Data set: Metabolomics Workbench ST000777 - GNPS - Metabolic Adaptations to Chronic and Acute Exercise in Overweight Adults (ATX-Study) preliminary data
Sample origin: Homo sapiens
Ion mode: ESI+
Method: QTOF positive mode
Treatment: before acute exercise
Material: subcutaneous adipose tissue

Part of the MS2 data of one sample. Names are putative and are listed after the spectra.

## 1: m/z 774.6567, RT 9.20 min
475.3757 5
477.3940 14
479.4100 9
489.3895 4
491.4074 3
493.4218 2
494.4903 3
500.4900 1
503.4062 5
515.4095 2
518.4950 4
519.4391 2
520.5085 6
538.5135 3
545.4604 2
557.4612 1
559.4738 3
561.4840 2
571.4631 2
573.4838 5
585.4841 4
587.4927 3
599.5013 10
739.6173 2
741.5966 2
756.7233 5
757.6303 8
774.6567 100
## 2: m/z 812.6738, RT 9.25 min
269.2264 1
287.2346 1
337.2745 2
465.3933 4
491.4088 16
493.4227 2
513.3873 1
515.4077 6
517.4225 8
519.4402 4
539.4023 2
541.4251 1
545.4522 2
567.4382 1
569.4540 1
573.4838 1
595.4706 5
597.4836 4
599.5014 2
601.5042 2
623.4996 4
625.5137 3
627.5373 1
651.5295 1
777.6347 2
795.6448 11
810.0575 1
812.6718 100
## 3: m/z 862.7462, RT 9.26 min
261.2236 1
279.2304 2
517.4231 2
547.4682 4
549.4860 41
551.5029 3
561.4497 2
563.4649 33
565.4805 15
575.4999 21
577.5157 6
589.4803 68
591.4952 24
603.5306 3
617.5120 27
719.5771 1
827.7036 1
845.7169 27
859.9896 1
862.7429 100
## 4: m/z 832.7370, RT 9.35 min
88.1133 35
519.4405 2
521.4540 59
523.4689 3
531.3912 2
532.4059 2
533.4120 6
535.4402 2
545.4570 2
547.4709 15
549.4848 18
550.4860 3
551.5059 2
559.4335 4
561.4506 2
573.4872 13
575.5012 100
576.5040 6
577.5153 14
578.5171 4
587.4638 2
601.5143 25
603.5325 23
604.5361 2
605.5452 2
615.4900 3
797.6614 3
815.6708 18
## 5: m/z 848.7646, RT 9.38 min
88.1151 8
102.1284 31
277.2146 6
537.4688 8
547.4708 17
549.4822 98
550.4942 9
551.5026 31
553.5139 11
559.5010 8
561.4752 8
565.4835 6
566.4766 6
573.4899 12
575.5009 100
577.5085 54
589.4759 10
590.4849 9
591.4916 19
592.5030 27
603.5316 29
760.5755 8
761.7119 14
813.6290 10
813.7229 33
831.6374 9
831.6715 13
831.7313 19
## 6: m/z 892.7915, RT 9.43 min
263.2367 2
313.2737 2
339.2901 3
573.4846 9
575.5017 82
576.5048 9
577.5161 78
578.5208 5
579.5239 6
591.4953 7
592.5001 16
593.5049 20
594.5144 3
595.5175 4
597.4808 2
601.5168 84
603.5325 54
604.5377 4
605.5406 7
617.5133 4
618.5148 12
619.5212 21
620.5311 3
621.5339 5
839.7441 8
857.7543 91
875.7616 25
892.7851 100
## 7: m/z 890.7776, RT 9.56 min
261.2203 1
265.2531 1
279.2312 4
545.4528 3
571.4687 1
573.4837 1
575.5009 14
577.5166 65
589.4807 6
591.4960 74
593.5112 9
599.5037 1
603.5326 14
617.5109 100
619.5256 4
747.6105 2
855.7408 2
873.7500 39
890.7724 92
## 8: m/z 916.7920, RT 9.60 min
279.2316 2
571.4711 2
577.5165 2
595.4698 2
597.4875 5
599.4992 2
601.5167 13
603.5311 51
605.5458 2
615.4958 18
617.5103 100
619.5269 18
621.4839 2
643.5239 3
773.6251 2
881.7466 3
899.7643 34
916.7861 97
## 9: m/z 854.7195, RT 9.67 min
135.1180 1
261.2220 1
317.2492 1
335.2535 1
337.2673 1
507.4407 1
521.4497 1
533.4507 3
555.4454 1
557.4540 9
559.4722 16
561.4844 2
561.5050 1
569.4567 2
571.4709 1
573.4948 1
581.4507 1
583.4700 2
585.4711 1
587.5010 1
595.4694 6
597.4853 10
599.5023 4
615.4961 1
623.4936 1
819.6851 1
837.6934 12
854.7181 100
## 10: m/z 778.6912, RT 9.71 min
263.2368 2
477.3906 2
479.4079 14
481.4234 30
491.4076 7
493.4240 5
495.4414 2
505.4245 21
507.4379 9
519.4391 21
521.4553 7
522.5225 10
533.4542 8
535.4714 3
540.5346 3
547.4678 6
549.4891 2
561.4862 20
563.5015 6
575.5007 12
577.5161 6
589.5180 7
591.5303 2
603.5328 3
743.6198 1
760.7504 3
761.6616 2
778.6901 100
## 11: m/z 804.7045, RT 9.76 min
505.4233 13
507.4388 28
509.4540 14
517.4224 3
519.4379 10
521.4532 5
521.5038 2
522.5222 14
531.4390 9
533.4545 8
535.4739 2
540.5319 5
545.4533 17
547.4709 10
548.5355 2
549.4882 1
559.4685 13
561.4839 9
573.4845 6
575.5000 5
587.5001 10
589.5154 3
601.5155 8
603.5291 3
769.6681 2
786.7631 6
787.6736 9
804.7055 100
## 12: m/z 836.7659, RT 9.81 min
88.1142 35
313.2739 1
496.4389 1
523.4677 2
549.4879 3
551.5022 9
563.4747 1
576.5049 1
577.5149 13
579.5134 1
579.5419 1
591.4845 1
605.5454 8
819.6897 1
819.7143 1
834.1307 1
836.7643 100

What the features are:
1 (774.6567): The ion is C48H88NO6+. Class: Glycerolipids.
Peak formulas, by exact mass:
  m/z 774.6567 C48H88NO6+ (precursor)
  m/z 757.6303 C48H85O6+ (NH3 lost)
  m/z 599.5013 C39H67O4+
  m/z 587.4927 C37H65NO4+•
  m/z 571.4631 C36H61NO4+•
  m/z 559.4738 C36H63O4+
  m/z 538.5135 C38H66O+•
  m/z 520.5085 C34H66NO2+
  m/z 519.4391 C33H59O4+
  m/z 518.4950 C34H64NO2+
  m/z 515.4095 C33H55O4+
  m/z 494.4903 C32H64NO2+
  m/z 491.4074 C31H55O4+
  m/z 479.4100 C30H55O4+
  m/z 477.3940 C30H53O4+
  m/z 475.3757 C30H51O4+
2 (812.6738): Lipid: TG 48:6 (C51H86O6, [M+NH4]+). Sum composition; the individual chains are not resolved.
Peak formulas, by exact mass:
  m/z 812.6718 C51H90NO6+ (precursor)
  m/z 777.6347 C51H85O5+ (H2O + NH3 lost)
  m/z 627.5373 C41H71O4+
  m/z 623.4996 C41H67O4+
  m/z 599.5014 C39H67O4+
  m/z 595.4706 C39H63O4+
  m/z 569.4540 C37H61O4+
  m/z 567.4382 C37H59O4+
  m/z 541.4251 C35H57O4+
  m/z 519.4402 C33H59O4+
  m/z 517.4225 C33H57O4+
  m/z 515.4077 C33H55O4+
  m/z 493.4227 C31H57O4+
  m/z 491.4088 C31H55O4+
  m/z 465.3933 C29H53O4+
  m/z 337.2745 C21H37O3+
  m/z 269.2264 C20H29+
3 (862.7462): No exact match. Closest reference: TG 50:4 ([M+NH4]+ 844.7389), shifted by +18.0106 (+H2O). Ion formula C53H100NO7+. The link is tentative.
Peak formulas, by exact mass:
  m/z 862.7429 C53H100NO7+ (precursor)
  m/z 591.4952 C37H67O5+
  m/z 589.4803 C37H65O5+
  m/z 577.5157 C37H69O4+
  m/z 575.4999 C37H67O4+
  m/z 565.4805 C35H65O5+
  m/z 549.4860 C35H65O4+
  m/z 279.2304 C18H31O2+
4 (832.7370): The ion is C52H98NO6+. Class: Glycerolipids.
Peak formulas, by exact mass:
  m/z 603.5325 C39H71O4+
  m/z 575.5012 C37H67O4+
  m/z 573.4872 C37H65O4+
  m/z 549.4848 C35H65O4+
  m/z 547.4709 C35H63O4+
  m/z 521.4540 C33H61O4+
5 (848.7646): The ion is C53H102NO6+. Class: Glycerolipids.
Peak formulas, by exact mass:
  m/z 603.5316 C39H71O4+
  m/z 592.5030 C37H68O5+•
  m/z 577.5085 C36H67NO4+•
  m/z 575.5009 C37H67O4+
  m/z 566.4766 C34H64NO5+
  m/z 565.4835 C35H65O5+
  m/z 551.5026 C35H67O4+
  m/z 547.4708 C35H63O4+
  m/z 277.2146 C18H29O2+
6 (892.7915): Level 4: C55H106NO7+.
Peak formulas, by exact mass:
  m/z 857.7543 C55H101O6+ (H2O + NH3 lost)
  m/z 839.7441 C55H99O5+ (2 H2O + NH3 lost)
  m/z 603.5325 C39H71O4+
  m/z 593.5049 C36H67NO5+•
  m/z 591.4953 C37H67O5+
  m/z 577.5161 C37H69O4+
  m/z 575.5017 C37H67O4+
7 (890.7776): TG 52:3;O, C55H100O7, [M+NH4]+ (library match). Only the total of carbons and double bonds is known. Class: triacylglycerol.
Peak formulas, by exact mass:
  m/z 890.7724 C55H104NO7+ (precursor)
  m/z 617.5109 C39H69O5+
  m/z 603.5326 C39H71O4+
  m/z 593.5112 C37H69O5+
  m/z 591.4960 C37H67O5+
  m/z 589.4807 C37H65O5+
  m/z 577.5166 C37H69O4+
  m/z 575.5009 C37H67O4+
  m/z 279.2312 C18H31O2+
8 (916.7920): Level 3: C57H102O7 | [M+NH4]+ | TG 54:4;O or isomer. Class: triacylglycerol.
Peak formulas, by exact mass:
  m/z 916.7861 C57H106NO7+ (precursor)
  m/z 899.7643 C57H103O7+ (NH3 lost)
  m/z 617.5103 C39H69O5+
  m/z 603.5311 C39H71O4+
  m/z 601.5167 C39H69O4+
9 (854.7195): [M+NH4]+ of TG 51:6, C54H92O6 (rule-based lipid annotation). Only the total of carbons and double bonds is known.
Peak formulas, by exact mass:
  m/z 854.7181 C54H96NO6+ (precursor)
  m/z 837.6934 C54H93O6+ (NH3 lost)
  m/z 819.6851 C54H91O5+ (H2O + NH3 lost)
  m/z 615.4961 C39H67O5+
  m/z 599.5023 C39H67O4+
  m/z 597.4853 C39H65O4+
  m/z 595.4694 C39H63O4+
  m/z 587.5010 C38H67O4+
  m/z 583.4700 C38H63O4+
  m/z 571.4709 C37H63O4+
  m/z 569.4567 C37H61O4+
  m/z 561.5050 C40H65O+
  m/z 561.4844 C36H65O4+
  m/z 559.4722 C36H63O4+
  m/z 557.4540 C36H61O4+
  m/z 507.4407 C32H59O4+
  m/z 261.2220 C18H29O+
10 (778.6912): The ion is C48H92NO6+.
Peak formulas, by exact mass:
  m/z 778.6901 C48H92NO6+ (precursor)
  m/z 761.6616 C48H89O6+ (NH3 lost)
  m/z 603.5328 C39H71O4+
  m/z 589.5180 C38H69O4+
  m/z 577.5161 C37H69O4+
  m/z 575.5007 C37H67O4+
  m/z 563.5015 C36H67O4+
  m/z 561.4862 C36H65O4+
  m/z 549.4891 C35H65O4+
  m/z 540.5346 C34H70NO3+
  m/z 535.4714 C34H63O4+
  m/z 533.4542 C34H61O4+
  m/z 522.5225 C34H68NO2+
  m/z 521.4553 C33H61O4+
  m/z 519.4391 C33H59O4+
  m/z 507.4379 C32H59O4+
  m/z 505.4245 C32H57O4+
  m/z 495.4414 C31H59O4+
  m/z 493.4240 C31H57O4+
  m/z 491.4076 C31H55O4+
  m/z 481.4234 C30H57O4+
  m/z 479.4079 C30H55O4+
  m/z 263.2368 C18H31O+
11 (804.7045): The ion is C50H94NO6+. Class: Glycerolipids.
Peak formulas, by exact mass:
  m/z 804.7055 C50H94NO6+ (precursor)
  m/z 769.6681 C50H89O5+ (H2O + NH3 lost)
  m/z 601.5155 C39H69O4+
  m/z 587.5001 C38H67O4+
  m/z 575.5000 C37H67O4+
  m/z 573.4845 C37H65O4+
  m/z 549.4882 C35H65O4+
  m/z 547.4709 C35H63O4+
  m/z 545.4533 C35H61O4+
  m/z 540.5319 C34H70NO3+
  m/z 535.4739 C34H63O4+
  m/z 533.4545 C34H61O4+
  m/z 531.4390 C34H59O4+
  m/z 522.5222 C34H68NO2+
  m/z 519.4379 C33H59O4+
  m/z 517.4224 C33H57O4+
  m/z 509.4540 C32H61O4+
  m/z 507.4388 C32H59O4+
  m/z 505.4233 C32H57O4+
12 (836.7659): Level 4: C52H102NO6+.
Peak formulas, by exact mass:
  m/z 836.7643 C52H102NO6+ (precursor)
  m/z 551.5022 C35H67O4+
  m/z 549.4879 C35H65O4+
